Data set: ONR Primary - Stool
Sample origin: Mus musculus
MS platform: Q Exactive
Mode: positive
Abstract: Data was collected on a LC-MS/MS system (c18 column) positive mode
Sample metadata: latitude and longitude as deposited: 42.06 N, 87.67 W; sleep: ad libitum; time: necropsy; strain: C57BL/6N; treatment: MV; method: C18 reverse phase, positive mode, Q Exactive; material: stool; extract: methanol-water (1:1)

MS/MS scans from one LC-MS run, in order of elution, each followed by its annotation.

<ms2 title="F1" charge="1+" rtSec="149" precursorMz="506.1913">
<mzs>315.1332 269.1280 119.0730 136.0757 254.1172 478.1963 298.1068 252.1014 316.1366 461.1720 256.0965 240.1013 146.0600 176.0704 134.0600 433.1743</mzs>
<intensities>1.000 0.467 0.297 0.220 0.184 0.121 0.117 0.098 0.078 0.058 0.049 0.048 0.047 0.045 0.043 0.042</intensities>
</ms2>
Likely formula C27H27N3O7 ([M+H]+, ion C27H28N3O7+). (p = 0.99).
Peak formulas, by exact mass: 119.0730: C8H9N+•; 134.0600: C8H8NO+; 136.0757: C8H10NO+; 146.0600: C9H8NO+; 176.0704: C10H10NO2+; 240.1013: C15H14NO2+; 252.1014: C16H14NO2+; 254.1172: C16H16NO2+; 256.0965: C15H14NO3+; 269.1280: C16H17N2O2+; 298.1068: C17H16NO4+; 315.1332: C17H19N2O4+ (C10H9NO3 lost); 433.1743: C25H25N2O5+ (C2H3NO2 lost); 461.1720: C26H25N2O6+ (CH3NO lost); 478.1963: C26H28N3O6+ (CO lost)
Chance of each structure for C27H27N3O7 [M+H]+: 0.14 NC1Cc2ccc(O)c(c2)Oc2ccc(cc2)CC(C(=O)O)NC(=O)C(Cc2ccc(O)cc2)NC1=O (in silico); 0.03 NC1Cc2ccc(cc2)Oc2cc(ccc2O)CC(C(=O)O)N=C(O)C(Cc2ccc(O)cc2)N=C1O (in silico); 0.83 something else

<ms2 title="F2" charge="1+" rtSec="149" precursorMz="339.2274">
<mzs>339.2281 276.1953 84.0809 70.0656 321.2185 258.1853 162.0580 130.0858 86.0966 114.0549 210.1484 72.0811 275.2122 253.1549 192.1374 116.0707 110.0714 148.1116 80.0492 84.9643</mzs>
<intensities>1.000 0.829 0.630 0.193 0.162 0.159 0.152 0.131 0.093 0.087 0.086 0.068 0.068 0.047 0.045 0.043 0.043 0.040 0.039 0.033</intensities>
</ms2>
Tentative composition C18H31N2O4+. (p = 0.64).
Peak formulas, by exact mass: 70.0656: C4H8N+; 72.0811: C4H10N+; 80.0492: C5H6N+; 84.0809: C5H10N+; 86.0966: C5H12N+; 114.0549: C5H8NO2+; 116.0707: C5H10NO2+; 130.0858: C6H12NO2+; 148.1116: C10H14N+ (C8H17NO4 lost); 192.1374: C12H18NO+ (C6H13NO3 lost); 210.1484: C12H20NO2+ (C6H11NO2 lost); 253.1549: C13H21N2O3+ (C5H10O lost); 258.1853: C17H24NO+ (CH7NO3 lost); 275.2122: C17H27N2O+ (CH2O2 + H2O lost); 276.1953: C17H26NO2+ (CH5NO2 lost); 321.2185: C18H29N2O3+ (H2O lost); 339.2281: C18H31N2O4+ precursor
Chance of each structure for C18H30N2O4 [M+H]+: 0.16 NC(CCCCn1cccc1CCCCCCCC(=O)O)C(=O)O (in silico); 0.84 something else

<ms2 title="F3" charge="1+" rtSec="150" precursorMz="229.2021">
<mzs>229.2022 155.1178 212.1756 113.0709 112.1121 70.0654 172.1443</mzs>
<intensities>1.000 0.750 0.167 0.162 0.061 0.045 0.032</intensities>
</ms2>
Likely formula C11H24N4O ([M+H]+, ion C11H25N4O+). (p = 0.92).
Peak formulas, by exact mass: 70.0654: C4H8N+ (C7H17N3O lost); 112.1121: C7H14N+ (C4H11N3O lost); 113.0709: C5H9N2O+ (C6H16N2 lost); 155.1178: C8H15N2O+ (C3H10N2 lost); 172.1443: C8H18N3O+ (C3H7N lost); 212.1756: C11H22N3O+ (NH3 lost); 229.2022: C11H25N4O+ precursor
Chance of each structure for C11H24N4O [M+H]+: 0.15 NCCCNCCCCN1CCCNC1=O (in silico); 0.03 N-(3-aminopropyl)-N'-(3-isocyanatopropyl)butane-1,4-diamine, NCCCNCCCCNCCCN=C=O; 0.82 something else

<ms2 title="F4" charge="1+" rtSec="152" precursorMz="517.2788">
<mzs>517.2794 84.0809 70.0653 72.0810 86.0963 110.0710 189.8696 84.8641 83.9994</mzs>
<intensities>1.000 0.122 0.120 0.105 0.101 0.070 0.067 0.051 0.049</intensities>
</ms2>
Likely formula C28H38N4O4 ([M+Na]+, ion C28H38N4NaO4+). Class: Macrolactams. This ion alone may not settle the call. (p = 0.92).
Peak formulas, by exact mass: 70.0653: C4H8N+; 72.0810: C4H10N+; 84.0809: C5H10N+; 86.0963: C5H12N+; 110.0710: C5H8N3+; 517.2794: C28H38N4NaO4+ precursor

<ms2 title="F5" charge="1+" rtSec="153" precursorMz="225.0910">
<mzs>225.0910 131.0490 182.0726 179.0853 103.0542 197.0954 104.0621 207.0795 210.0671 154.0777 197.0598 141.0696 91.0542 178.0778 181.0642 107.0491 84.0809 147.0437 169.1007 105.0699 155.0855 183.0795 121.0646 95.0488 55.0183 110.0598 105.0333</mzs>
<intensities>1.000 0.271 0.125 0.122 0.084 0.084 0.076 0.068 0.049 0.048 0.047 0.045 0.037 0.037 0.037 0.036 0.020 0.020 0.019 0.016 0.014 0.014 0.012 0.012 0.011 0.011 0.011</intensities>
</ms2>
Ion formula C15H13O2+; adduct and structure open. (p = 1.00).
Peak formulas, by exact mass: 55.0183: C3H3O+ (C12H10O lost); 91.0542: C7H7+ (C8H6O2 lost); 95.0488: C6H7O+ (C9H6O lost); 103.0542: C8H7+ (C7H6O2 lost); 104.0621: C8H8+•; 105.0333: C7H5O+ (C8H8O lost); 105.0699: C8H9+ (C7H4O2 lost); 107.0491: C7H7O+ (C8H6O lost); 121.0646: C8H9O+ (C7H4O lost); 131.0490: C9H7O+ (C6H6O lost); 141.0696: C11H9+ (C4H4O2 lost); 147.0437: C9H7O2+ (C6H6 lost); 154.0777: C12H10+•; 155.0855: C12H11+ (C3H2O2 lost); 169.1007: C13H13+ (C2O2 lost); 178.0778: C14H10+•; 179.0853: C14H11+ (CH2O2 lost); 181.0642: C13H9O+ (C2H4O lost); 182.0726: C13H10O+•; 197.0598: C13H9O2+ (C2H4 lost); 197.0954: C14H13O+ (CO lost); 207.0795: C15H11O+ (H2O lost); 210.0671: C14H10O2+•; 225.0910: C15H13O2+ precursor

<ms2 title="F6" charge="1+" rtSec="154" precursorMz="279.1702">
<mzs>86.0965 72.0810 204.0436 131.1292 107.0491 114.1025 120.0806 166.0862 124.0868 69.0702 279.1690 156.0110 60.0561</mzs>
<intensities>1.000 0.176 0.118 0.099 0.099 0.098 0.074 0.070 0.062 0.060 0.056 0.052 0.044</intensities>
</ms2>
Likely formula C15H22N2O3 ([M+H]+, ion C15H23N2O3+). (p = 0.95).
Peak formulas, by exact mass: 69.0702: C5H9+; 72.0810: C4H10N+; 86.0965: C5H12N+ (C10H11NO3 lost); 107.0491: C7H7O+ (C8H16N2O2 lost); 120.0806: C8H10N+ (C7H13NO3 lost); 166.0862: C9H12NO2+ (C6H11NO lost); 279.1690: C15H23N2O3+ precursor
Chance of each structure for C15H22N2O3 [M+H]+: 0.16 H-Ile-Phe, CCC(C)C(N)C(=O)NC(Cc1ccccc1)C(=O)O; 0.12 H-Leu-Phe-OH, CC(C)CC(N)C(=O)NC(Cc1ccccc1)C(=O)O; 0.72 something else

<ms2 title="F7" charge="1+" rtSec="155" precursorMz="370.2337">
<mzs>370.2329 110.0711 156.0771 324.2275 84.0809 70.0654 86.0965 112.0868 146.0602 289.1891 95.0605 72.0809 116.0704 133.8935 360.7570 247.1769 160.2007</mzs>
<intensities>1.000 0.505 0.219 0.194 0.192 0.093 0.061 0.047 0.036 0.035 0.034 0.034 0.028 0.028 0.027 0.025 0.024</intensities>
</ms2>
Tentative composition C18H32N3O5+. Class: Carboxylic acids and derivatives. (p = 0.84).
Peak formulas, by exact mass: 70.0654: C4H8N+; 72.0809: C4H10N+; 84.0809: C5H10N+; 86.0965: C5H12N+; 95.0605: C5H7N2+; 110.0711: C5H8N3+; 112.0868: C5H10N3+; 116.0704: C5H10NO2+; 146.0602: C9H8NO+; 156.0771: C6H10N3O2+; 324.2275: C17H30N3O3+ (CH2O2 lost); 370.2329: C18H32N3O5+ precursor

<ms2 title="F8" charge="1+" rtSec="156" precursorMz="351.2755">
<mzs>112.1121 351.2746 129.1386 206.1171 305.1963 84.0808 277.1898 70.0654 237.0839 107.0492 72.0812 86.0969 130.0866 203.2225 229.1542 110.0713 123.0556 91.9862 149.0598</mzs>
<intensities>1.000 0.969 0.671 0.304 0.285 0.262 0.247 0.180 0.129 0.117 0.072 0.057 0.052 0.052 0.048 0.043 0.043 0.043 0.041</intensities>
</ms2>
Likely formula C19H34N4O2 ([M+H]+, ion C19H35N4O2+). (p = 0.77).
Peak formulas, by exact mass: 70.0654: C4H8N+; 72.0812: C4H10N+; 84.0808: C5H10N+; 86.0969: C5H12N+; 107.0492: C7H7O+; 110.0713: C5H8N3+; 112.1121: C7H14N+; 123.0556: C6H7N2O+; 129.1386: C7H17N2+; 130.0866: C6H12NO2+; 149.0598: C9H9O2+; 203.2225: C10H27N4+ (C9H8O2 lost); 206.1171: C12H16NO2+ (C7H19N3 lost); 351.2746: C19H35N4O2+ precursor
Chance of each structure for C19H34N4O2 [M+H]+: 0.45 NCCCNCCCCNCCCNC(=O)CCc1ccc(O)cc1; 0.06 NCCCNCCCCNCCCNC(=O)CCc1ccccc1O; 0.05 NCCCNCCCCNCCCNC(=O)CCc1cccc(O)c1; 0.44 something else
